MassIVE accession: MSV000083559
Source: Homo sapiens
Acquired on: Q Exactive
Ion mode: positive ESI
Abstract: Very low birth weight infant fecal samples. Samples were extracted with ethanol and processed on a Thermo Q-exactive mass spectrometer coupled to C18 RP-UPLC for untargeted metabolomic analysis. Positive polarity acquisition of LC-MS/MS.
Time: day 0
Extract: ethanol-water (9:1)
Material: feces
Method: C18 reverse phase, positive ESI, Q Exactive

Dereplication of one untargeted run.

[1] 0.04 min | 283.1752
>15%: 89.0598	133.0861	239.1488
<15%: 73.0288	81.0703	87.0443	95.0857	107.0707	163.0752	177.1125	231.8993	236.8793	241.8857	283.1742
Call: [M+H]+, C12H26O7, O(CCO)CCOCCOCCOCCOCCO, Hexaethylene glycol [level 2]. (Organic oxygen compounds > Organooxygen compounds).
Peaks: 283.1742 C12H27O7+ precursor | 239.1488 C10H23O6+ | 177.1125 C8H17O4+ (piece *CCOCCOCCOCCO) | 133.0861 C6H13O3+ (piece *CCOCCOCCO) | 89.0598 C4H9O2+ (piece *CCOCCO) | 87.0443 C4H7O2+

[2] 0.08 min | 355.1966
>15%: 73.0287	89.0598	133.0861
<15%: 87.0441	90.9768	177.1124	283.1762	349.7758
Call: Likely formula C15H30O9 ([M+H]+, ion C15H31O9+). Likely class: Carboxylic acids and derivatives.
Chance of each structure for C15H30O9 [M+H]+: 0.22 O=COCCOCCOCCOCCOCCOCCOCCO (in silico) | 0.78 none of these
Peaks: 283.1762 C12H27O7+ | 177.1124 C8H17O4+ | 133.0861 C6H13O3+ | 89.0598 C4H9O2+ | 87.0441 C4H7O2+ | 73.0287 C3H5O2+

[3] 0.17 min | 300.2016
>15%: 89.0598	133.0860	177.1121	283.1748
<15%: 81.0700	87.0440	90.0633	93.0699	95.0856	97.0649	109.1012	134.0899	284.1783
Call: [M+NH4]+ of C12H26O7: Hexaethylene glycol, OCCOCCOCCOCCOCCOCCO. Likely class: Organooxygen compounds.
Chance of each structure for C12H26O7 [M+NH4]+: 0.93 Hexaethylene glycol, OCCOCCOCCOCCOCCOCCO | 0.07 none of these
Peaks: 283.1748 C12H27O7+ | 133.0860 C6H13O3+ (piece *CCOCCOCCO) | 95.0856 C7H11+ | 89.0598 C4H9O2+ (piece *CCOCCO) | 87.0440 C4H7O2+

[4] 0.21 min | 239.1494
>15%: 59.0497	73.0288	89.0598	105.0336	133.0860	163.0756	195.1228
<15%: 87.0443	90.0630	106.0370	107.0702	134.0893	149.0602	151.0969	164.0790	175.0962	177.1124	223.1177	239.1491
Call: The ion is C10H23O6+. Likely class: Organooxygen compounds. Possibly formed in the source.
Peaks: 239.1491 C10H23O6+ precursor | 195.1228 C8H19O5+ | 177.1124 C8H17O4+ | 151.0969 C6H15O4+ | 133.0860 C6H13O3+ | 105.0336 C7H5O+ | 89.0598 C4H9O2+ | 87.0443 C4H7O2+ | 73.0288 C3H5O2+ | 59.0497 C3H7O+

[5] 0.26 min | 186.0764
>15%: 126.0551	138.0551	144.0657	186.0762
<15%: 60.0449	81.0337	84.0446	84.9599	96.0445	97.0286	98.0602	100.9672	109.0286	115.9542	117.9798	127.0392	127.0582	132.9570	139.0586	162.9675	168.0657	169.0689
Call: The ion is C8H12NO4+. Likely class: Organooxygen compounds. Possibly formed in the source.
Peaks: 186.0762 C8H12NO4+ precursor | 168.0657 C8H10NO3+ | 144.0657 C6H10NO3+ | 138.0551 C7H8NO2+ | 126.0551 C6H8NO2+ | 109.0286 C6H5O2+ | 98.0602 C5H8NO+ | 97.0286 C5H5O2+ | 96.0445 C5H6NO+ | 84.0446 C4H6NO+

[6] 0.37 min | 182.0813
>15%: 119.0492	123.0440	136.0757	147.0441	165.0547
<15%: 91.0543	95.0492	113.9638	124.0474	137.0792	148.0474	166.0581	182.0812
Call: [M+H]+, C9H11NO3, NC(Cc1ccc(O)cc1)C(=O)O, Tyrosine [level 2]. (Carboxylic acids and derivatives).
Peaks: 182.0812 C9H12NO3+ precursor | 165.0547 C9H9O3+ | 147.0441 C9H7O2+ | 136.0757 C8H10NO+ | 123.0440 C7H7O2+ | 119.0492 C8H7O+ | 95.0492 C6H7O+ | 91.0543 C7H7+

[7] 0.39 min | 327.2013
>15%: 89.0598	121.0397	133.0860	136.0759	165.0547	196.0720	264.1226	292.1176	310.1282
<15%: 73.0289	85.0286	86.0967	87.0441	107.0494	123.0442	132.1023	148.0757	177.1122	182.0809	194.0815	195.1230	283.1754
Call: [M+H]+ of C14H30O8: heptaethylene glycol, OCCOCCOCCOCCOCCOCCOCCO.
Chance of each structure for C14H30O8 [M+H]+: 0.95 heptaethylene glycol, OCCOCCOCCOCCOCCOCCOCCO | 0.05 none of these
Peaks: 283.1754 C12H27O7+ | 195.1230 C8H19O5+ (piece *OCCOCCOCCOCCO) | 177.1122 C8H17O4+ (piece *CCOCCOCCOCCO) | 165.0547 C9H9O3+ | 133.0860 C6H13O3+ (piece *CCOCCOCCO) | 107.0494 C7H7O+ | 89.0598 C4H9O2+ (piece *CCOCCO) | 87.0441 C4H7O2+ | 85.0286 C4H5O2+ | 73.0289 C3H5O2+

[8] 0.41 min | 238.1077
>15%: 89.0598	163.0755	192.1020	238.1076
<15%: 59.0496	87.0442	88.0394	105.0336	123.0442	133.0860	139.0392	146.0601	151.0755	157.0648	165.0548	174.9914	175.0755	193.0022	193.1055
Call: Likely formula C12H15NO4 ([M+H]+, ion C12H16NO4+). Likely class: Tetrahydroisoquinolines.
Chance of each structure for C12H15NO4 [M+H]+: 0.05 CC1(C)NC(C(=O)O)Cc2cc(O)c(O)cc21 | 0.04 CCC1NC(C(=O)O)Cc2cc(O)c(O)cc21 | 0.03 Salsoline-1-carboxylate, COc1cc2c(cc1O)CCNC2(C)C(=O)O | 0.88 none of these
Peaks: 238.1076 C12H16NO4+ precursor | 192.1020 C11H14NO2+ | 175.0755 C11H11O2+ | 163.0755 C10H11O2+ | 151.0755 C9H11O2+ | 146.0601 C9H8NO+ | 133.0860 C6H13O3+ | 105.0336 C7H5O+ | 89.0598 C4H9O2+ | 88.0394 C3H6NO2+ | 59.0496 C3H7O+

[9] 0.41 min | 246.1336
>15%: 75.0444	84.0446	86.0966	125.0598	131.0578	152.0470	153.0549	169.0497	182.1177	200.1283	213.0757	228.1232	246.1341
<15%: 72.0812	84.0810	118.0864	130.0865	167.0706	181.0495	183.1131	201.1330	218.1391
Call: Likely formula C11H19NO5 ([M+H]+, ion C11H20NO5+). Likely class: Carboxylic acids and derivatives.
Peaks: 246.1341 C11H20NO5+ precursor | 228.1232 C11H18NO4+ | 218.1391 C10H20NO4+ | 200.1283 C10H18NO3+ | 182.1177 C10H16NO2+ | 169.0497 C8H9O4+ | 167.0706 C9H11O3+ | 153.0549 C8H9O3+ | 152.0470 C8H8O3+• | 130.0865 C6H12NO2+ | 125.0598 C7H9O2+ | 118.0864 C5H12NO2+ | 86.0966 C5H12N+ | 84.0810 C5H10N+ | 84.0446 C4H6NO+ | 75.0444 C3H7O2+ | 72.0812 C4H10N+

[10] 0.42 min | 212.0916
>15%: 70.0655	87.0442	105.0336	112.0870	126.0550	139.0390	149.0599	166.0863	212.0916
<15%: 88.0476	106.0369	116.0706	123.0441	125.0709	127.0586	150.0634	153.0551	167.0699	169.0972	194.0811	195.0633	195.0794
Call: The ion is C10H14NO4+. Likely class: Pyridines and derivatives.
Chance of each structure for C10H13NO4 [M+H]+: 0.27 4-(3-hydroxy-2-methyl-4-oxo-1-pyridinyl)butanoic acid, Cc1c(O)c(=O)ccn1CCCC(=O)O | 0.73 none of these
Peaks: 212.0916 C10H14NO4+ precursor | 194.0811 C10H12NO3+ | 167.0699 C9H11O3+ | 166.0863 C9H12NO2+ | 153.0551 C8H9O3+ | 149.0599 C9H9O2+ | 139.0390 C7H7O3+ | 126.0550 C6H8NO2+ | 123.0441 C7H7O2+ | 116.0706 C5H10NO2+ | 105.0336 C7H5O+ | 87.0442 C4H7O2+ | 70.0655 C4H8N+

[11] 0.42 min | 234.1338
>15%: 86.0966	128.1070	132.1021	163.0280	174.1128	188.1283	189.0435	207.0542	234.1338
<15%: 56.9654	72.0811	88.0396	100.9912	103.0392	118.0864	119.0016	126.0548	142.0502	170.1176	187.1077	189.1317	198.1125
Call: Likely formula C10H19NO5 ([M+H]+, ion C10H20NO5+). Likely class: Carboxylic acids and derivatives.
Chance of each structure for C10H19NO5 [M+H]+: 0.11 CC(C)CC(NCC(O)CC(=O)O)C(=O)O (in silico) | 0.03 CC(C)CC(NC(=O)CC(O)CO)C(=O)O (in silico) | 0.86 none of these
Peaks: 234.1338 C10H20NO5+ precursor | 198.1125 C10H16NO3+ | 188.1283 C9H18NO3+ | 174.1128 C8H16NO3+ | 170.1176 C9H16NO2+ | 132.1021 C6H14NO2+ | 128.1070 C7H14NO+ | 126.0548 C6H8NO2+ | 118.0864 C5H12NO2+ | 103.0392 C4H7O3+ | 88.0396 C3H6NO2+ | 86.0966 C5H12N+ | 72.0811 C4H10N+

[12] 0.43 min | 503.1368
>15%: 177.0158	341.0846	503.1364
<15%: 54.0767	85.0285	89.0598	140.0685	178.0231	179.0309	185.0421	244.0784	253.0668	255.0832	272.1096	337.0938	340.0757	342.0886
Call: Likely formula C19H28O14 ([M+Na]+, ion C19H28NaO14+). Likely class: Organooxygen compounds.
Chance of each structure for C19H28O14 [M+Na]+: 0.11 COc1cc(O)cc(OC2OC(CO)C(O)C(O)C2O)c1OC1OC(CO)C(O)C(O)C1O (in silico) | 0.04 COc1c(OC2OC(CO)C(O)C(O)C2O)ccc(OC2OC(CO)C(O)C(O)C2O)c1O (in silico) | 0.04 COc1cc(OC2OC(CO)C(O)C(O)C2O)cc(O)c1OC1OC(CO)C(O)C(O)C1O (in silico) | 0.81 none of these
Peaks: 503.1364 C19H28NaO14+ precursor | 341.0846 C13H18NaO9+ | 340.0757 C13H17NaO9+• | 255.0832 C10H16NaO6+ | 185.0421 C6H10NaO5+ | 179.0309 C7H8NaO4+ | 178.0231 C7H7NaO4+• | 177.0158 C7H6NaO4+ | 85.0285 C4H5O2+

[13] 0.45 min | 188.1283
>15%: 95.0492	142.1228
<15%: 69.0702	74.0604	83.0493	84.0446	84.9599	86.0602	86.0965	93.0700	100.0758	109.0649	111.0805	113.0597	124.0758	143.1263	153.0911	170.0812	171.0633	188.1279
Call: The ion is C9H18NO3+. Likely class: Carboxylic acids and derivatives. Possibly formed in the source.
Peaks: 188.1279 C9H18NO3+ precursor | 153.0911 C9H13O2+ | 142.1228 C8H16NO+ | 109.0649 C7H9O+ | 95.0492 C6H7O+ | 86.0602 C4H8NO+ | 74.0604 C3H8NO+

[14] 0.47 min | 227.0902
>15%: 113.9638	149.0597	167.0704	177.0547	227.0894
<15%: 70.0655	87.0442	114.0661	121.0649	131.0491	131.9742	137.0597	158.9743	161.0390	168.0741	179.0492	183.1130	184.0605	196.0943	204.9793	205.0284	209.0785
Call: Likely formula C11H14O5 ([M+H]+, ion C11H15O5+).
Peaks: 227.0894 C11H15O5+ precursor | 177.0547 C10H9O3+ | 167.0704 C9H11O3+ | 149.0597 C9H9O2+ | 137.0597 C8H9O2+ | 131.0491 C9H7O+ | 121.0649 C8H9O+ | 87.0442 C4H7O2+

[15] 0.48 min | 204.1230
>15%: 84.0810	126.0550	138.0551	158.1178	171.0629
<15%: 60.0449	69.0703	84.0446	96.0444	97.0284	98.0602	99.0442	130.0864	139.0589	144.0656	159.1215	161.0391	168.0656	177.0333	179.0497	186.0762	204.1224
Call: The ion is C9H18NO4+. Likely class: Carboxylic acids and derivatives.
Peaks: 204.1224 C9H18NO4+ precursor | 158.1178 C8H16NO2+ | 144.0656 C6H10NO3+ | 138.0551 C7H8NO2+ | 130.0864 C6H12NO2+ | 126.0550 C6H8NO2+ | 98.0602 C5H8NO+ | 84.0810 C5H10N+ | 84.0446 C4H6NO+

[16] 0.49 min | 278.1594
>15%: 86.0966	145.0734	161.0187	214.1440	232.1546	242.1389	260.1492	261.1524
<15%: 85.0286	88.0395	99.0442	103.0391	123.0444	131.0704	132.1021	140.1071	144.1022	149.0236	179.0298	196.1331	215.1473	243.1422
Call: Likely formula C12H23NO6 ([M+H]+, ion C12H24NO6+).
Peaks: 260.1492 C12H22NO5+ | 242.1389 C12H20NO4+ | 232.1546 C11H22NO4+ | 214.1440 C11H20NO3+ | 196.1331 C11H18NO2+ | 149.0236 C8H5O3+ | 144.1022 C7H14NO2+ | 140.1071 C8H14NO+ | 132.1021 C6H14NO2+ | 131.0704 C6H11O3+ | 123.0444 C7H7O2+ | 103.0391 C4H7O3+ | 99.0442 C5H7O2+ | 88.0395 C3H6NO2+ | 86.0966 C5H12N+ | 85.0286 C4H5O2+

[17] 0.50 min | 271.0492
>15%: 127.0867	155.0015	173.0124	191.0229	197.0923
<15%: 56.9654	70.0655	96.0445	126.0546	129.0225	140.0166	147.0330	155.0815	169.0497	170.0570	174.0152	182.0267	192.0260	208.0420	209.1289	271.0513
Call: Not annotated.

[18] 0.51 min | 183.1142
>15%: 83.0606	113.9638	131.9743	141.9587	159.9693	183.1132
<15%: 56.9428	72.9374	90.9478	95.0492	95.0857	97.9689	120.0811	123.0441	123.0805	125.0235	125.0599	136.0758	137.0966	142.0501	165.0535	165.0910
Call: No confident match or formula.

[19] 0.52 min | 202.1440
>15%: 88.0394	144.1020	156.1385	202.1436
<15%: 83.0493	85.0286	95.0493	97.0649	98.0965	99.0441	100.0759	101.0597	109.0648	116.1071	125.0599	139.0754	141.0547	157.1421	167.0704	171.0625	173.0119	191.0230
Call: Likely formula C10H19NO3 ([M+H]+, ion C10H20NO3+). Likely class: Carboxylic acids and derivatives.
Chance of each structure for C10H19NO3 [M+H]+: 0.19 CC(=O)CCNC(CC(C)C)C(=O)O (in silico) | 0.04 N-(5-Methyl-3-oxohexyl)alanine, CC(C)CC(=O)CCNC(C)C(=O)O | 0.77 none of these
Peaks: 202.1436 C10H20NO3+ precursor | 156.1385 C9H18NO+ | 144.1020 C7H14NO2+ | 139.0754 C8H11O2+ | 125.0599 C7H9O2+ | 116.1071 C6H14NO+ | 109.0648 C7H9O+ | 101.0597 C5H9O2+ | 100.0759 C5H10NO+ | 99.0441 C5H7O2+ | 98.0965 C6H12N+ | 97.0649 C6H9O+ | 95.0493 C6H7O+ | 88.0394 C3H6NO2+ | 85.0286 C4H5O2+ | 83.0493 C5H7O+

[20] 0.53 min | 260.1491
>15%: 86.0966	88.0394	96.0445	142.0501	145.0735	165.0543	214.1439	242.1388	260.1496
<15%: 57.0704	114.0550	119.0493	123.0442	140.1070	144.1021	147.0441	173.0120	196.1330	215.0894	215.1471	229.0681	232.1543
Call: The ion is C12H22NO5+. Likely class: Carboxylic acids and derivatives.
Peaks: 260.1496 C12H22NO5+ precursor | 242.1388 C12H20NO4+ | 232.1543 C11H22NO4+ | 214.1439 C11H20NO3+ | 196.1330 C11H18NO2+ | 165.0543 C9H9O3+ | 147.0441 C9H7O2+ | 144.1021 C7H14NO2+ | 142.0501 C6H8NO3+ | 140.1070 C8H14NO+ | 123.0442 C7H7O2+ | 119.0493 C8H7O+ | 114.0550 C5H8NO2+ | 96.0445 C5H6NO+ | 88.0394 C3H6NO2+ | 86.0966 C5H12N+ | 57.0704 C4H9+

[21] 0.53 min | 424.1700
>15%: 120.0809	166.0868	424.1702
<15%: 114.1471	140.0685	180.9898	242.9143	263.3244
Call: Not annotated.

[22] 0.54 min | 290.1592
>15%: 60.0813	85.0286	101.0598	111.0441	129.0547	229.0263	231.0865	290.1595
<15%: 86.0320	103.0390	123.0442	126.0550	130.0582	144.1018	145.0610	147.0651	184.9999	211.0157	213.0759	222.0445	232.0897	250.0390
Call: CAR 6:1;O2, C13H23NO6, [M+H]+; acylcarnitine by its class-specific fragments. Only the carbons, unsaturation and extra oxygens of the chain are known.
Peaks: 290.1595 C13H24NO6+ precursor | 231.0865 C10H15O6+ | 213.0759 C10H13O5+ | 147.0651 C6H11O4+ | 144.1018 C7H14NO2+ | 129.0547 C6H9O3+ | 126.0550 C6H8NO2+ | 111.0441 C6H7O2+ | 103.0390 C4H7O3+ | 101.0598 C5H9O2+ | 85.0286 C4H5O2+ | 60.0813 C3H10N+

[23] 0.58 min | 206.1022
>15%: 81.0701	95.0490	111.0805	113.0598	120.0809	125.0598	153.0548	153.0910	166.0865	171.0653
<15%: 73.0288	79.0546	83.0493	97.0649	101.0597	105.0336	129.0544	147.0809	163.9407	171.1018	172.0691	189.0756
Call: Likely formula C8H12O5 ([M+NH4]+, ion C8H16NO5+).
Peaks: 189.0756 C8H13O5+ | 171.0653 C8H11O4+ | 153.0548 C8H9O3+ | 129.0544 C6H9O3+ | 125.0598 C7H9O2+ | 113.0598 C6H9O2+ | 111.0805 C7H11O+ | 105.0336 C7H5O+ | 101.0597 C5H9O2+ | 97.0649 C6H9O+ | 95.0490 C6H7O+ | 83.0493 C5H7O+ | 81.0701 C6H9+ | 79.0546 C6H7+ | 73.0288 C3H5O2+

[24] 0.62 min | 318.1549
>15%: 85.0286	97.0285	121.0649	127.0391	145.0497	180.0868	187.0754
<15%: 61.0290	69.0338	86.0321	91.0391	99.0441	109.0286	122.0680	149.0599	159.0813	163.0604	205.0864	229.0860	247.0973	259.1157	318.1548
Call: The ion is C14H24NO7+. Likely class: Organooxygen compounds.
Peaks: 318.1548 C14H24NO7+ precursor | 247.0973 C14H15O4+ | 229.0860 C14H13O3+ | 205.0864 C12H13O3+ | 187.0754 C12H11O2+ | 180.0868 C6H14NO5+ | 163.0604 C6H11O5+ | 149.0599 C9H9O2+ | 145.0497 C6H9O4+ | 127.0391 C6H7O3+ | 121.0649 C8H9O+ | 109.0286 C6H5O2+ | 99.0441 C5H7O2+ | 97.0285 C5H5O2+ | 91.0391 C3H7O3+ | 85.0286 C4H5O2+ | 69.0338 C4H5O+ | 61.0290 C2H5O2+

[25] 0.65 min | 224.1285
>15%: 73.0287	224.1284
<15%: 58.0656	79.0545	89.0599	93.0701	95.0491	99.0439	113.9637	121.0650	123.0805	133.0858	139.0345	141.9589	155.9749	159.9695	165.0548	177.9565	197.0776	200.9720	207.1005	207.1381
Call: The ion is C12H18NO3+.
Peaks: 224.1284 C12H18NO3+ precursor | 207.1005 C12H15O3+ | 165.0548 C9H9O3+ | 123.0805 C8H11O+ | 121.0650 C8H9O+ | 99.0439 C5H7O2+ | 95.0491 C6H7O+ | 93.0701 C7H9+ | 79.0545 C6H7+ | 73.0287 C3H5O2+ | 58.0656 C3H8N+
